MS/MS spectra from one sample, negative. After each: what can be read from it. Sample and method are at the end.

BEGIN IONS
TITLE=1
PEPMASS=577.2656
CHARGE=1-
59.014 64 C2H3O2-
61.988 12
71.014 16 C3H3O2-
73.029 9 C3H5O2-
85.030 11 C4H5O2-
96.960 8
101.024 9 C4H5O3-
373.166 17 C21H25O6-
473.254 30 C27H37O7- (loss of C3H4O4)
533.276 100 C29H41O9- (loss of CO2)
END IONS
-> Ion formula C30H41O11-; adduct and structure open. Estimated probability 0.94. CE 27.5.

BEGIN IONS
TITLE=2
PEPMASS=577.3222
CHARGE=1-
59.014 78 C2H3O2-
61.988 3
71.014 9 C3H3O2-
73.029 5 C3H5O2-
85.030 5 C4H5O2-
101.024 8 C4H5O3-
113.025 3 C5H5O3-
439.270 3
457.281 4 C24H41O8- (loss of C4H8O4)
577.323 100 C28H49O12- (precursor)
END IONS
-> C28H49O12-; most likely C28H50O12 as [M-H]-. No structure assigned. Estimated probability 0.96. CE 27.5.

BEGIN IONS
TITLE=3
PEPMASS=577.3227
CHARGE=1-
59.014 55 C2H3O2-
71.014 21 C3H3O2-
73.029 21 C3H5O2-
83.014 5 C4H3O2-
85.029 5 C4H5O2-
89.024 9 C3H5O3-
101.024 17 C4H5O3-
113.024 7 C5H5O3-
119.035 3 C4H7O4-
577.323 100 C28H49O12- (precursor)
END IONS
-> C28H49O12-; most likely C28H50O12 as [M-H]-. No structure assigned. Estimated probability 0.97. CE 27.5.

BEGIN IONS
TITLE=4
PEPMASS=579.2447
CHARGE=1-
59.014 100 C2H3O2-
61.988 8
71.014 9 C3H3O2-
85.029 7 C4H5O2-
101.024 7 C4H5O3-
371.223 10
415.212 26
457.222 9
475.234 28 C26H35O8- (loss of C3H4O4)
519.223 72
END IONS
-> Ion formula C29H39O12-; adduct and structure open. Estimated probability 0.95. CE 27.5.

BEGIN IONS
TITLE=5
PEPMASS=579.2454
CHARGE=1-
59.014 62 C2H3O2-
71.014 28 C3H3O2-
85.029 16 C4H5O2-
101.024 12 C4H5O3-
113.024 16 C5H5O3-
121.030 25 C7H5O2-
165.056 16 C9H9O3-
375.181 42
519.223 100 C27H35O10- (loss of C2H4O2)
537.234 38 C27H37O11- (loss of C2H2O)
END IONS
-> Ion formula C29H39O12-; adduct and structure open. Estimated probability 1.00. CE 27.5.

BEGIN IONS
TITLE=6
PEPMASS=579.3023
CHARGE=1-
59.014 61 C2H3O2-
61.988 8
69.035 5 C4H5O-
71.014 9 C3H3O2-
85.029 6 C4H5O2-
101.025 8 C4H5O3-
475.270 42
493.302 21 C24H45O10- (loss of C3H2O3)
535.312 100 C26H47O11- (loss of CO2)
536.313 5
END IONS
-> C27H47O13-; most likely C27H48O13 as [M-H]-. No structure assigned. Estimated probability 0.94. CE 27.5.

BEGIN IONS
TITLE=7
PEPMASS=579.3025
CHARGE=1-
59.014 74 C2H3O2-
61.988 20
71.014 19 C3H3O2-
73.029 17 C3H5O2-
85.030 8 C4H5O2-
101.024 16 C4H5O3-
116.929 12
313.238 19 C18H33O4-
493.302 10 C24H45O10- (loss of C3H2O3)
535.312 100 C26H47O11- (loss of CO2)
END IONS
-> Ion formula C27H47O13-; adduct and structure open. Estimated probability 0.99. CE 27.5.

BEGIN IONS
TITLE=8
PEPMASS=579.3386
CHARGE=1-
59.014 85 C2H3O2-
71.014 37 C3H3O2-
73.029 14 C3H5O2-
85.030 21 C4H5O2-
89.024 20 C3H5O3-
101.024 20 C4H5O3-
113.024 25 C5H5O3-
357.264 10
519.317 100 C26H47O10- (loss of C2H4O2)
537.328 21 C26H49O11- (loss of C2H2O)
END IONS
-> Ion formula C28H51O12-; adduct and structure open. Class: Fatty Acyls. Estimated probability 0.99. CE 27.5.

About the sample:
Organism listed for the study: Melia azedarach
Mass spectrometer: Q Exactive
Data set: Reference metabolome of Melia azedarach, several tissues, redundant spectra removed
